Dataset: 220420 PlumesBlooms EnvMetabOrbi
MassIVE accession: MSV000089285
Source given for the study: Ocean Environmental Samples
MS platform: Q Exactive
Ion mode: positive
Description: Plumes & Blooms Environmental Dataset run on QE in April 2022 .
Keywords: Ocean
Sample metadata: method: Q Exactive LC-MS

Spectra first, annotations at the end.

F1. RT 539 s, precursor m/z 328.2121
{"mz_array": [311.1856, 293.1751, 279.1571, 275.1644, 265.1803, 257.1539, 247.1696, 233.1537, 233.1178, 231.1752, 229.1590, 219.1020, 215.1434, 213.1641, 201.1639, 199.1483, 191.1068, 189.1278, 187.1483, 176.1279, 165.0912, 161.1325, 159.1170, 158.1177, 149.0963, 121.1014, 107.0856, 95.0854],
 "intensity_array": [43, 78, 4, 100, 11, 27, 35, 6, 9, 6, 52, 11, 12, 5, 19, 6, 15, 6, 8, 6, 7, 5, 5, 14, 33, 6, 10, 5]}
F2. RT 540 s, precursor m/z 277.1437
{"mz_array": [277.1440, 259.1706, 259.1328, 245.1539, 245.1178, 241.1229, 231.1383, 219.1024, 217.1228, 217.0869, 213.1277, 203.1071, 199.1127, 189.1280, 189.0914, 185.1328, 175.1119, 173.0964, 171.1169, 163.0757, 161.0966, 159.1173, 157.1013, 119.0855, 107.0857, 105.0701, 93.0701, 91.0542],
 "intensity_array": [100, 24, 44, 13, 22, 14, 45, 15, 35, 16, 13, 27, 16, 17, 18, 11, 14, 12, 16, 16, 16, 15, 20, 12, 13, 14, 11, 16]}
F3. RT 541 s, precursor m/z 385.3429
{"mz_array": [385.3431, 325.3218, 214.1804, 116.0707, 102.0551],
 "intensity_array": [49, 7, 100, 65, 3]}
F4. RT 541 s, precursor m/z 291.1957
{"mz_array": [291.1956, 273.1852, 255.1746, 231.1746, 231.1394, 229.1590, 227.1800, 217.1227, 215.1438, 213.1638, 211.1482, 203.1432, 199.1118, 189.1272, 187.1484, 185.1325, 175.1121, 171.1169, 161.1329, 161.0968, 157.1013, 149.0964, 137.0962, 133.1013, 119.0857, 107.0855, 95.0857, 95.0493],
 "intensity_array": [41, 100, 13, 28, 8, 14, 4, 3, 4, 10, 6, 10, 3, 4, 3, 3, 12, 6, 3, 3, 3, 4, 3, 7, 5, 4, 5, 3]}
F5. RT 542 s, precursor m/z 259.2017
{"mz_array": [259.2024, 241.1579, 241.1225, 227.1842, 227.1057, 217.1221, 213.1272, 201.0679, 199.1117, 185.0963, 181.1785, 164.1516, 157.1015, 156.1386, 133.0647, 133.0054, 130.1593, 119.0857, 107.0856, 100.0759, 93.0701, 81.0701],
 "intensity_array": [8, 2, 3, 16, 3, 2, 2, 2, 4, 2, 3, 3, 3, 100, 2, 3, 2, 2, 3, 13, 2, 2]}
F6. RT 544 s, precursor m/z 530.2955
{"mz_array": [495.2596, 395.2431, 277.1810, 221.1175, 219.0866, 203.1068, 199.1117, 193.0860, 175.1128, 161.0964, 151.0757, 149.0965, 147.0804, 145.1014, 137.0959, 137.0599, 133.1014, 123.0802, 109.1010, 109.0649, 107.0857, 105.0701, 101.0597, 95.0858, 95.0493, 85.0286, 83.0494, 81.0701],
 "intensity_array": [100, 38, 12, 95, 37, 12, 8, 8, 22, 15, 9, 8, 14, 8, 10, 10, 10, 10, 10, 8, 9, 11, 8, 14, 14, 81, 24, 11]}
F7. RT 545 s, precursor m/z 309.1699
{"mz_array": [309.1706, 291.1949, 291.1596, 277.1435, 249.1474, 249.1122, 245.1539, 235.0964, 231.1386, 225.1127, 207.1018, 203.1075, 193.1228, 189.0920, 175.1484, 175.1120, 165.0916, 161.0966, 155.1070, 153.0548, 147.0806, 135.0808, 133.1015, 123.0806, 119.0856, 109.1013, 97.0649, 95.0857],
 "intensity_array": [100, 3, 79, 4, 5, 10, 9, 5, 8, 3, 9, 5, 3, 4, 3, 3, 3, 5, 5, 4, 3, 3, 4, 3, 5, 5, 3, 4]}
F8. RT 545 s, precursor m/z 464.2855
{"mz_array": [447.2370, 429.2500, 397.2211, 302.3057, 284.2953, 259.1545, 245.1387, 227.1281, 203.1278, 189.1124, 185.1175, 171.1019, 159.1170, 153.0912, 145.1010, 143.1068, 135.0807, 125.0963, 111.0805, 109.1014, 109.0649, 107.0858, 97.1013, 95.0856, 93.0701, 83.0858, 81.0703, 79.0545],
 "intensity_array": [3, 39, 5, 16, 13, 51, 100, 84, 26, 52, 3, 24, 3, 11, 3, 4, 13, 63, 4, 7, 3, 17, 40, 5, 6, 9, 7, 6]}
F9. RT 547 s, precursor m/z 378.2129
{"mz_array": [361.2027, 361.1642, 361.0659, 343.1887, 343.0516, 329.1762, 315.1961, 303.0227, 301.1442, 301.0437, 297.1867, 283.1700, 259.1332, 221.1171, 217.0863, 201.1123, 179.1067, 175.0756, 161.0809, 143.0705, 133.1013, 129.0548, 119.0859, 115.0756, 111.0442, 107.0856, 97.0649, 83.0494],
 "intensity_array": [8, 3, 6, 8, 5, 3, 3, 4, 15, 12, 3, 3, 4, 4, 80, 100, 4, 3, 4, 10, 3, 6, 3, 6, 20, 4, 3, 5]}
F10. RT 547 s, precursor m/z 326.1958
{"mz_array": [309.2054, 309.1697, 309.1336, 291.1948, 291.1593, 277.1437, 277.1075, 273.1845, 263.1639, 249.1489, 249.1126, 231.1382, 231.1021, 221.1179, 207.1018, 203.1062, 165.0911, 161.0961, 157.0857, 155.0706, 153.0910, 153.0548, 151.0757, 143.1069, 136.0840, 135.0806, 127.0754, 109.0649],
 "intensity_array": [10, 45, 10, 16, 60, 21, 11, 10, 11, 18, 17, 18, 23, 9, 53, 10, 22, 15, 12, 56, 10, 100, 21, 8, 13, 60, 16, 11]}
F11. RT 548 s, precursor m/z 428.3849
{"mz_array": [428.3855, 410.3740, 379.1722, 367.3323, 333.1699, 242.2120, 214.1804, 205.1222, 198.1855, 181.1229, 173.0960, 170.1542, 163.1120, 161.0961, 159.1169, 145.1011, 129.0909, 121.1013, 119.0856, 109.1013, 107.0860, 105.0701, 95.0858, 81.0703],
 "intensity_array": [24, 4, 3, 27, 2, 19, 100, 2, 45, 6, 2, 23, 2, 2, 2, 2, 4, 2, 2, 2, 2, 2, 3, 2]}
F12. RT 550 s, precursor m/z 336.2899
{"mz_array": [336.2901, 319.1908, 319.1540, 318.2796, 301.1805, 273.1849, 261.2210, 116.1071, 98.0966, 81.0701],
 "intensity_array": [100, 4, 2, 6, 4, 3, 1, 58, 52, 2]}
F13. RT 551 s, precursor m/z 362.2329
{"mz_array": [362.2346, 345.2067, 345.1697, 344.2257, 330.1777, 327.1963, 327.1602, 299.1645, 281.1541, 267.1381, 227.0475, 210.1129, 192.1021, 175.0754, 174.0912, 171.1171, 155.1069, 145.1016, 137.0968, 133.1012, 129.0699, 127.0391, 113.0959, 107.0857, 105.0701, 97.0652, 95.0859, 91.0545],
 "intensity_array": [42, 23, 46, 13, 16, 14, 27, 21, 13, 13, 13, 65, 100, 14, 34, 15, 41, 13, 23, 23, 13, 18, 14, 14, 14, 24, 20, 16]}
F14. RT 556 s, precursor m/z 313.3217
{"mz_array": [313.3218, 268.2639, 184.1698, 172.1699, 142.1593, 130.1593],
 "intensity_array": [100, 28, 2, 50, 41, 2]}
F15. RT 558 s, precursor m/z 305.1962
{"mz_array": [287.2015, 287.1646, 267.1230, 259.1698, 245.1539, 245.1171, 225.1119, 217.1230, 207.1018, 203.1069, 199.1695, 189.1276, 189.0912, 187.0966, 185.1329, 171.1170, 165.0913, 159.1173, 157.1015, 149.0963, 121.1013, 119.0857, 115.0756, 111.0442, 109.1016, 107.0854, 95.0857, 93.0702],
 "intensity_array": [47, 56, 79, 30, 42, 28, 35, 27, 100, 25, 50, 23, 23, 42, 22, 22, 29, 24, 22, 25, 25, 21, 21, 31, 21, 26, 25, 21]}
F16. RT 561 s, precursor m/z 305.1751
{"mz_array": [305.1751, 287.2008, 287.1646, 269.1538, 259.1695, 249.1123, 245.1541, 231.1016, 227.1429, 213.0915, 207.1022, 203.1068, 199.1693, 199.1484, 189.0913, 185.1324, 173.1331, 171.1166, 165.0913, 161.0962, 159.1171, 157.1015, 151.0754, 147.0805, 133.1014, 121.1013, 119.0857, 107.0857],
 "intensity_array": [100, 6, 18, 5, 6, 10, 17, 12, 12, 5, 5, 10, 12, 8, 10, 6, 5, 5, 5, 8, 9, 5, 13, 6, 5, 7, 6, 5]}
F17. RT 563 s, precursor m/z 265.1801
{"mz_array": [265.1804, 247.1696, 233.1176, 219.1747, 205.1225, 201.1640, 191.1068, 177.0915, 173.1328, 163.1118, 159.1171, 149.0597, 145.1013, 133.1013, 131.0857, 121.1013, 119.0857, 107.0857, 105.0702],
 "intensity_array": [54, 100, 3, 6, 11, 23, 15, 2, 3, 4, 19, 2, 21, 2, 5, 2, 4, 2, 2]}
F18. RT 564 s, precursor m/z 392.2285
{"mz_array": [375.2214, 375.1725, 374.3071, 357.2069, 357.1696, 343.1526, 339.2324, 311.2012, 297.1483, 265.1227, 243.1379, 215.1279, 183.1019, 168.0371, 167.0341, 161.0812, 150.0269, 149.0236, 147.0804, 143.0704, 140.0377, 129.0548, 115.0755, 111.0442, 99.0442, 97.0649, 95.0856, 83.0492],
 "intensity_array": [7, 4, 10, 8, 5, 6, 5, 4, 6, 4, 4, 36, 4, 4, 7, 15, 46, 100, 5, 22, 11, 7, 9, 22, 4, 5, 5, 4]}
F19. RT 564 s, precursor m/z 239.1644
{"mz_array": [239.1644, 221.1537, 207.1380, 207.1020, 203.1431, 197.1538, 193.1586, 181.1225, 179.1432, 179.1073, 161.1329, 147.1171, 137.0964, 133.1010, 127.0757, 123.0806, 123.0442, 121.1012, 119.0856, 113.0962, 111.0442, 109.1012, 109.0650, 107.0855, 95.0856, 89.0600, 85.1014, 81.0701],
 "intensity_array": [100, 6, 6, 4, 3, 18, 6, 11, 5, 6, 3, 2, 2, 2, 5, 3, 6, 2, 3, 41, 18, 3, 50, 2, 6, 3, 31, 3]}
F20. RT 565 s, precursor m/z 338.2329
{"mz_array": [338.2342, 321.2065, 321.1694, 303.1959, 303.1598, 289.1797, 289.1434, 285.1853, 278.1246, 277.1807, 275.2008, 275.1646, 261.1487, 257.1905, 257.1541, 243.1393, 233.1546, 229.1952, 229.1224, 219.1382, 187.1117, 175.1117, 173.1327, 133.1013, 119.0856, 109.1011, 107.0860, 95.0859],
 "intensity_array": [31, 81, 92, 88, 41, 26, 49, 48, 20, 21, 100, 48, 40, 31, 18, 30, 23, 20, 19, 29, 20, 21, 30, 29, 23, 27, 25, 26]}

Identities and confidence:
F1 (328.2121): Composition C17H30NO5+; not identified further.
F2 (277.1437): Composition C16H21O4+; not identified further.
F3 (385.3429): Ion C22H45N2O3+, likely [M+H]+ of C22H44N2O3; structure open.
F4 (291.1957): Ion C18H27O3+, likely [M+H]+ of C18H26O3; structure open.
F5 (259.2017): Ion C13H27N2O3+, likely [M+H]+ of C13H26N2O3; structure open. Likely class: Carboxylic acids and derivatives.
Candidates for C13H26N2O3 [M+H]+, with the chance of each: 4-(dibutylcarbamoylamino)butanoic acid, CCCCN(CCCC)C(=O)NCCCC(=O)O (10%); not listed (90%)
F6 (530.2955): Ion C26H44NO10+, likely [M+NH4]+ of C26H40O10; structure open.
F7 (309.1699): Composition C17H25O5+; not identified further.
F8 (464.2855): Ion C22H42NO9+, likely [M+NH4]+ of C22H38O9; structure open.
Candidates for C22H38O9 [M+NH4]+, with the chance of each: COC(=O)CCCCCCCC(=O)OCC(O)COC(=O)CCCCCCCC(=O)O (in silico) (5%); COC(=O)CCCCCCCC(=O)OC(CO)COC(=O)CCCCCCCC(=O)O (in silico) (4%); COC(=O)CCCCCCCC(=O)OCC(CO)OC(=O)CCCCCCCC(=O)O (in silico) (4%); not listed (87%)
F9 (378.2129): Ion C17H32NO8+, likely [M+NH4]+ of C17H28O8; structure open.
F10 (326.1958): Ion C17H28NO5+, likely [M+NH4]+ of C17H24O5; structure open.
F11 (428.3849): Ion C24H50N3O3+, likely [M+H]+ of C24H49N3O3; structure open.
F12 (336.2899): Ion C21H38NO2+, likely [M+H]+ of C21H37NO2; structure open.
F13 (362.2329): Composition C21H32NO4+; not identified further.
F14 (313.3217): Ion C19H41N2O+, likely [M+H]+ of C19H40N2O; structure open.
Candidates for C19H40N2O [M+H]+, with the chance of each: N-[3-(dimethylamino)propyl]tetradecanamide, CCCCCCCCCCCCCC(=O)NCCCN(C)C (30%); CCCCCCCCNCCC(=O)NCCCCCCCC (in silico) (3%); not listed (67%)
F15 (305.1962): Composition C15H29O6+; not identified further. Another ion of the same compound would help confirm this.
F16 (305.1751): Composition C18H25O4+; not identified further.
F17 (265.1801): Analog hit: parthenolide | C=C1C(=O)OC2C1CCC(C)=CCCC1(C)OC21 | [M+H]+ | delta +16.0313 | +CH4. 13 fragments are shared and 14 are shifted. Formula C16H24O3, [M+H]+. The formula is firmer than the structure.
F18 (392.2285): Ion C18H34NO8+, likely [M+NH4]+ of C18H30O8; structure open.
F19 (239.1644): Composition C14H23O3+; not identified further.
F20 (338.2329): Ion C19H32NO4+, likely [M+NH4]+ of C19H28O4; structure open.
